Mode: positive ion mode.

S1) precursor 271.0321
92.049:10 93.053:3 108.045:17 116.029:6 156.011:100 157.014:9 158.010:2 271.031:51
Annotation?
[M+H]+ of sulfamethizole (C9H10N4O2S2); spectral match. O=S(=O)(Nc1nnc(C)s1)c1ccc(N)cc1. Class: Benzene and substituted derivatives. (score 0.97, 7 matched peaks). RT 2.2 min.
Peaks:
271.031 = precursor
158.010 = C6H8NS2+
156.011 = C6H6NO2S+ (*S(=O)(=O)c1ccc(N)cc1)
108.045 = C6H6NO+
92.049 = C6H6N+ (*c1ccc(N)cc1)

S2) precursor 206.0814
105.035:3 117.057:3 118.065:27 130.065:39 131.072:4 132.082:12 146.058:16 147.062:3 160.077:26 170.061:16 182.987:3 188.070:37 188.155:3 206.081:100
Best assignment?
[M+H]+ of Indolelactic acid (C11H11NO3); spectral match. O=C(O)C(O)Cc1c[nH]c2ccccc12. (Organoheterocyclic compounds / Indoles and derivatives). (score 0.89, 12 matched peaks). RT 2.6 min.
Peaks:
206.081 = precursor
188.070 = C11H10NO2+
170.061 = C11H8NO+
160.077 = C10H10NO+
132.082 = C9H10N+ (*Cc1c[nH]c2ccccc12)
130.065 = C9H8N+ indolylmethyl (quinolinium)
118.065 = C8H8N+ (*c1c[nH]c2ccccc12)

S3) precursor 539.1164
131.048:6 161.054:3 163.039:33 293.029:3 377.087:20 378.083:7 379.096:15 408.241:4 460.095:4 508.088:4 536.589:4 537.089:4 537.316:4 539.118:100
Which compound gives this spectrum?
Composition C25H24NaO12+; not identified further. Estimated probability 0.96. RT 2.9 min.
Possible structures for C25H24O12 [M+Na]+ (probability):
Isochlorogenic acid A, O=C(C=Cc1ccc(O)c(O)c1)OC1CC(O)(C(=O)O)CC(OC(=O)C=Cc2ccc(O)c(O)c2)C1O: 0.07
3,4-di-O-caffeoylquinic acid, O=C(C=Cc1ccc(O)c(O)c1)OC1CC(O)(C(=O)O)CC(O)C1OC(=O)C=Cc1ccc(O)c(O)c1: 0.04
something else: 0.89
Peaks:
539.118 = precursor
163.039 = C9H7O3+
131.048 = C7H8NaO+

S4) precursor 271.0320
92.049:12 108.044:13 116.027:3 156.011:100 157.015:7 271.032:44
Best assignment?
Level 2: sulfamethizole | C9H10N4O2S2 | [M+H]+ | Cc1nnc(NS(=O)(=O)c2ccc(N)cc2)s1. Belongs to Benzenoids > Benzene and substituted derivatives. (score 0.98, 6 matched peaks). RT 2.2 min.
Peaks:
271.032 = precursor
156.011 = C6H6NO2S+ (*S(=O)(=O)c1ccc(N)cc1)
116.027 = C3H6N3S+
108.044 = C6H6NO+
92.049 = C6H6N+ (*c1ccc(N)cc1)

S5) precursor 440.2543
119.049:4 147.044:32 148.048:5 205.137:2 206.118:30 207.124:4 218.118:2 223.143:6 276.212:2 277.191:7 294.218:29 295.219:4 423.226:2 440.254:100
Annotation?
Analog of Dicoumaroyl Spermidine (O=C(C=Cc1ccc(O)cc1)NCCCCNCCCNC(=O)C=Cc1ccc(O)cc1); mass difference +2.0157, +H2. Formula C25H33N3O4, [M+H]+. Most simply two more hydrogens (a reduced form), position undetermined. Treat the relationship as a lead only. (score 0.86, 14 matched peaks). RT 2.7 min.
Peaks:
440.254 = precursor
423.226 = C25H31N2O4+
294.218 = C16H28N3O2+
277.191 = C16H25N2O2+
223.143 = C12H19N2O2+
206.118 = C12H16NO2+
147.044 = C9H7O2+
119.049 = C8H7O+

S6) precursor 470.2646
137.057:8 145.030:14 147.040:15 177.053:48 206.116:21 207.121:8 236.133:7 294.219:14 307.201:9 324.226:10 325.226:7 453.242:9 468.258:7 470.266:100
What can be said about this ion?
C26H36N3O5+; most likely C26H35N3O5 as [M+H]+. No structure assigned. Class: Cinnamic acids and derivatives. Estimated probability 0.94. RT 2.8 min.
Peaks:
470.266 = precursor
325.226 = C21H29N2O+
324.226 = C17H30N3O3+
307.201 = C17H27N2O3+
294.219 = C16H28N3O2+
206.116 = C12H16NO2+
147.040 = C4H7N2O4+
137.057 = C3H9N2O4+

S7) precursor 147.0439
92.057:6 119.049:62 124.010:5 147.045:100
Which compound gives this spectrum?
Composition C9H7O2+; not identified further. Estimated probability 0.96. RT 2.6 min.
Peaks:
147.045 = precursor
119.049 = C8H7O+

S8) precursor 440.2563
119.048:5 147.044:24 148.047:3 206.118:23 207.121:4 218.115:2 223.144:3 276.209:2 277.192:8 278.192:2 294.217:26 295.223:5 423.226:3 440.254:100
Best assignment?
Composition C25H34N3O4+; not identified further. Class: Cinnamic acids and derivatives. Estimated probability 1.00. RT 2.7 min.
Peaks:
440.254 = precursor
423.226 = C25H31N2O4+
294.217 = C16H28N3O2+
278.192 = C20H24N+
277.192 = C16H25N2O2+
223.144 = C12H19N2O2+
218.115 = C8H16N3O4+
206.118 = C12H16NO2+
147.044 = C9H7O2+

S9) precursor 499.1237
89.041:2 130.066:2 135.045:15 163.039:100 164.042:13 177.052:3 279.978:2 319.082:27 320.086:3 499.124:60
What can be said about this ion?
Composition C25H23O11+; not identified further. Estimated probability 0.99. RT 3.0 min.
Peaks:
499.124 = precursor
319.082 = C16H15O7+
163.039 = C9H7O3+
135.045 = C8H7O2+

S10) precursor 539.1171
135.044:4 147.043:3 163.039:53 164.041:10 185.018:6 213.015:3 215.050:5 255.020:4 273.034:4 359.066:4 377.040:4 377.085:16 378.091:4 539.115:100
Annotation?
[M+Na]+ of C25H24O12: Isochlorogenic acid A, O=C(C=Cc1ccc(O)c(O)c1)OC1CC(O)(C(=O)O)CC(OC(=O)C=Cc2ccc(O)c(O)c2)C1O, or an isomer much like it. Estimated probability 0.91. RT 2.9 min.
Possible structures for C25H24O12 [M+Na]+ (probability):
Isochlorogenic acid A, O=C(C=Cc1ccc(O)c(O)c1)OC1CC(O)(C(=O)O)CC(OC(=O)C=Cc2ccc(O)c(O)c2)C1O: 0.26
O=C(C=Cc1ccc(O)c(O)c1)OC1CC(OC(=O)C=Cc2ccc(O)c(O)c2)C(O)C(O)(C(=O)O)C1: 0.12
1,4-Dicaffeoylquinic acid, O=C(C=Cc1ccc(O)c(O)c1)OC1C(O)CC(OC(=O)C=Cc2ccc(O)c(O)c2)(C(=O)O)CC1O: 0.09
O=C(C=Cc1ccc(O)c(O)c1)OC1CCC(OC(=O)C=Cc2ccc(O)c(O)c2)(C(=O)O)C(O)C1O: 0.06
O=C(C=Cc1ccc(O)c(O)c1)OC1CC(O)(C(=O)O)CC(O)C1OC(=O)C=Cc1cccc(O)c1O: 0.05
something else: 0.42
Peaks:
539.115 = precursor
213.015 = C10H6NaO4+
163.039 = C9H7O3+
147.043 = C7H8NaO2+
135.044 = C8H7O2+

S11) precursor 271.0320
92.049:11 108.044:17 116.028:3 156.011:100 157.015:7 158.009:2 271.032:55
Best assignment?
sulfamethizole, C9H10N4O2S2, [M+H]+, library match (level 2). SMILES Cc1nnc(NS(=O)(=O)c2ccc(N)cc2)s1. Class: Benzene and substituted derivatives. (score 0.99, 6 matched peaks). RT 2.2 min.
Peaks:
271.032 = precursor
158.009 = C6H8NS2+
156.011 = C6H6NO2S+ (*S(=O)(=O)c1ccc(N)cc1)
116.028 = C3H6N3S+
108.044 = C6H6NO+
92.049 = C6H6N+ (*c1ccc(N)cc1)

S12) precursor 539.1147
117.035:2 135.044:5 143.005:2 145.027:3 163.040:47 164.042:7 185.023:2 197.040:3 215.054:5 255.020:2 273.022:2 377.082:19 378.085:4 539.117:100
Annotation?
[M+Na]+ of C25H24O12: Isochlorogenic acid A, O=C(C=Cc1ccc(O)c(O)c1)OC1CC(O)(C(=O)O)CC(OC(=O)C=Cc2ccc(O)c(O)c2)C1O, or an isomer much like it. Estimated probability 0.94. RT 3.0 min.
Possible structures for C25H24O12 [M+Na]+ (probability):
Isochlorogenic acid A, O=C(C=Cc1ccc(O)c(O)c1)OC1CC(O)(C(=O)O)CC(OC(=O)C=Cc2ccc(O)c(O)c2)C1O: 0.27
O=C(C=Cc1ccc(O)c(O)c1)OC1CC(OC(=O)C=Cc2ccc(O)c(O)c2)C(O)C(O)(C(=O)O)C1: 0.12
1,4-Dicaffeoylquinic acid, O=C(C=Cc1ccc(O)c(O)c1)OC1C(O)CC(OC(=O)C=Cc2ccc(O)c(O)c2)(C(=O)O)CC1O: 0.09
O=C(C=Cc1ccc(O)c(O)c1)OC1CCC(OC(=O)C=Cc2ccc(O)c(O)c2)(C(=O)O)C(O)C1O: 0.06
O=C(C=Cc1ccc(O)c(O)c1)OC1CC(O)(C(=O)O)CC(O)C1OC(=O)C=Cc1cccc(O)c1O: 0.05
something else: 0.41
Peaks:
539.117 = precursor
377.082 = C16H18NaO9+
163.040 = C9H7O3+
145.027 = C7H6NaO2+
135.044 = C8H7O2+
117.035 = C8H5O+

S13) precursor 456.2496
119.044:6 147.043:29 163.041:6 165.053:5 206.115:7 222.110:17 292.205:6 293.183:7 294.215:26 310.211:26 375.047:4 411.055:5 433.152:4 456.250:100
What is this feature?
C25H34N3O5+; most likely C25H33N3O5 as [M+H]+. No structure assigned. Estimated probability 0.93. RT 2.5 min.
Possible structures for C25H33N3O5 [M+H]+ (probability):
O=C(C=Cc1ccc(O)cc1)NCCCCNCCCNC(=O)CCc1ccc(O)c(O)c1 (in silico): 0.09
NCCCNCCCCN(C(=O)C=Cc1ccc(O)cc1)C(=O)CCc1ccc(O)c(O)c1: 0.08
O=C(C=Cc1ccc(O)cc1)NCCCNCCCCNC(=O)CCc1ccc(O)c(O)c1 (in silico): 0.07
something else: 0.76
Peaks:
456.250 = precursor
310.211 = C16H28N3O3+
292.205 = C21H26N+
222.110 = C7H16N3O5+
147.043 = C9H7O2+
119.044 = C3H7N2O3+

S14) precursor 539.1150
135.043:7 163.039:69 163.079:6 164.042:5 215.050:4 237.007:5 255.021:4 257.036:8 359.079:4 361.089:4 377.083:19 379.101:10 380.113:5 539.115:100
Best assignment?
[M+Na]+ of C25H24O12: Isochlorogenic acid A, O=C(C=Cc1ccc(O)c(O)c1)OC1CC(O)(C(=O)O)CC(OC(=O)C=Cc2ccc(O)c(O)c2)C1O, or an isomer much like it. Estimated probability 0.94. RT 2.9 min.
Possible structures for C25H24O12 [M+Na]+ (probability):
3,4-di-O-caffeoylquinic acid, O=C(C=Cc1ccc(O)c(O)c1)OC1CC(O)(C(=O)O)CC(O)C1OC(=O)C=Cc1ccc(O)c(O)c1: 0.30
Isochlorogenic acid A, O=C(C=Cc1ccc(O)c(O)c1)OC1CC(O)(C(=O)O)CC(OC(=O)C=Cc2ccc(O)c(O)c2)C1O: 0.11
Cynarin, O=C(C=Cc1ccc(O)c(O)c1)OC1CC(OC(=O)C=Cc2ccc(O)c(O)c2)(C(=O)O)CC(O)C1O: 0.07
O=C(C=Cc1ccc(O)c(O)c1)OC1CC(O)(C(=O)O)CC(O)C1OC(=O)C=Cc1cccc(O)c1O: 0.07
1,4-Dicaffeoylquinic acid, O=C(C=Cc1ccc(O)c(O)c1)OC1C(O)CC(OC(=O)C=Cc2ccc(O)c(O)c2)(C(=O)O)CC1O: 0.05
something else: 0.40
Peaks:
539.115 = precursor
377.083 = C16H18NaO9+
361.089 = C16H18NaO8+
359.079 = C18H15O8+
237.007 = C3H9O12+
163.039 = C9H7O3+
135.043 = C8H7O2+

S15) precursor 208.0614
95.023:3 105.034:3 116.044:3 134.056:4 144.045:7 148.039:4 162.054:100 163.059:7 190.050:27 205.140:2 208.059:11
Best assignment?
C10H10NO4+; most likely C10H9NO4 as [M+H]+. No structure assigned. Estimated probability 0.96. RT 1.6 min.
Possible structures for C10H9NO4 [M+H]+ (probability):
2-(6-hydroxy-2-oxo-1,3-dihydroindol-3-yl)acetic acid, O=C(O)CC1C(=O)Nc2cc(O)ccc21: 0.08
2-(7-hydroxy-2-oxo-1,3-dihydroindol-3-yl)acetic acid, O=C(O)CC1C(=O)Nc2c(O)cccc21: 0.07
2-(5-hydroxy-2-oxo-1,3-dihydroindol-3-yl)acetic acid, O=C(O)CC1C(=O)Nc2ccc(O)cc21 (in silico): 0.05
something else: 0.80
Peaks:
208.059 = precursor
190.050 = C10H8NO3+
162.054 = C9H8NO2+
144.045 = C9H6NO+

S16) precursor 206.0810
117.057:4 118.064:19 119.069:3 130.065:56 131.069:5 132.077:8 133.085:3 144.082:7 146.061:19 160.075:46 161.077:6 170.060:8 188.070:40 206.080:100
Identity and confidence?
C11H11NO3, seen as [M+H]+. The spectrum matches Indolelactic acid, O=C(O)C(O)Cc1c[nH]c2ccccc12 (MSI level 2). Class: Organoheterocyclic compounds / Indoles and derivatives. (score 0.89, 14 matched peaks). RT 2.6 min.
Peaks:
206.080 = precursor
188.070 = C11H10NO2+
170.060 = C11H8NO+
160.075 = C10H10NO+
146.061 = C9H8NO+
144.082 = C10H10N+
130.065 = C9H8N+ indolylmethyl (quinolinium)
118.064 = C8H8N+ (*c1c[nH]c2ccccc12)

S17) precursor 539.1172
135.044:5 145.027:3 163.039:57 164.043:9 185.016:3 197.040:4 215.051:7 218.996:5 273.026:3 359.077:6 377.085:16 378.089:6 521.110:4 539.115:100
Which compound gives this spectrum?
Composition C25H24NaO12+; not identified further. Estimated probability 1.00. RT 3.0 min.
Peaks:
539.115 = precursor
359.077 = C18H15O8+
273.026 = C10H9O9+
163.039 = C9H7O3+
145.027 = C7H6NaO2+
135.044 = C8H7O2+

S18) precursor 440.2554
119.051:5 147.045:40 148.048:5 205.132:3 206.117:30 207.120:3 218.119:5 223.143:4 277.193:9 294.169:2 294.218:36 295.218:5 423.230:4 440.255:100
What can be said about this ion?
Composition C25H34N3O4+; not identified further. Class: Cinnamic acids and derivatives. Estimated probability 1.00. RT 2.6 min.
Peaks:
440.255 = precursor
423.230 = C25H31N2O4+
295.218 = C20H27N2+
294.218 = C16H28N3O2+
294.169 = C16H24NO4+
277.193 = C16H25N2O2+
223.143 = C12H19N2O2+
218.119 = C13H16NO2+
206.117 = C12H16NO2+
147.045 = C9H7O2+

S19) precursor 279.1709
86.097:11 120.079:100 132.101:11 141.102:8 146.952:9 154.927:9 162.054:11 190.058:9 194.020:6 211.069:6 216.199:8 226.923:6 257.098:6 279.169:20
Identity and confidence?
C15H23N2O3+; most likely C15H22N2O3 as [M+H]+. No structure assigned. Class: Carboxylic acids and derivatives. Estimated probability 0.93. RT 2.5 min.
Possible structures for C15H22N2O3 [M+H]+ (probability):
H-Phe-Leu-OH, CC(C)CC(NC(=O)C(N)Cc1ccccc1)C(=O)O: 0.14
Phenylalanylisoleucine, CCC(C)C(NC(=O)C(N)Cc1ccccc1)C(=O)O: 0.04
something else: 0.82
Peaks:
279.169 = precursor
162.054 = C9H8NO2+
141.102 = C7H13N2O+
132.101 = C6H14NO2+
86.097 = C5H12N+

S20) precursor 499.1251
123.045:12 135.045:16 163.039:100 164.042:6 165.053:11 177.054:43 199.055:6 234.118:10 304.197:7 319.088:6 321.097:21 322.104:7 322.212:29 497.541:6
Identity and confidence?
Composition C25H23O11+; not identified further. Estimated probability 0.94. RT 2.9 min.
Peaks:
321.097 = C16H17O7+
177.054 = C10H9O3+
163.039 = C9H7O3+
135.045 = C8H7O2+
123.045 = C7H7O2+

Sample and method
Organism: Homo sapiens
MS platform: impact
Study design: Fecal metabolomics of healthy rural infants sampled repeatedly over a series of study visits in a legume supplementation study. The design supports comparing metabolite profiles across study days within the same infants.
Sample metadata: method: C18 reverse phase, ESI positive, Maxis Impact HD; time: day 24; material: feces; extract: ethanol-water (9:1); clinical group: healthy
Dataset: Malawi Legume Study
Accession: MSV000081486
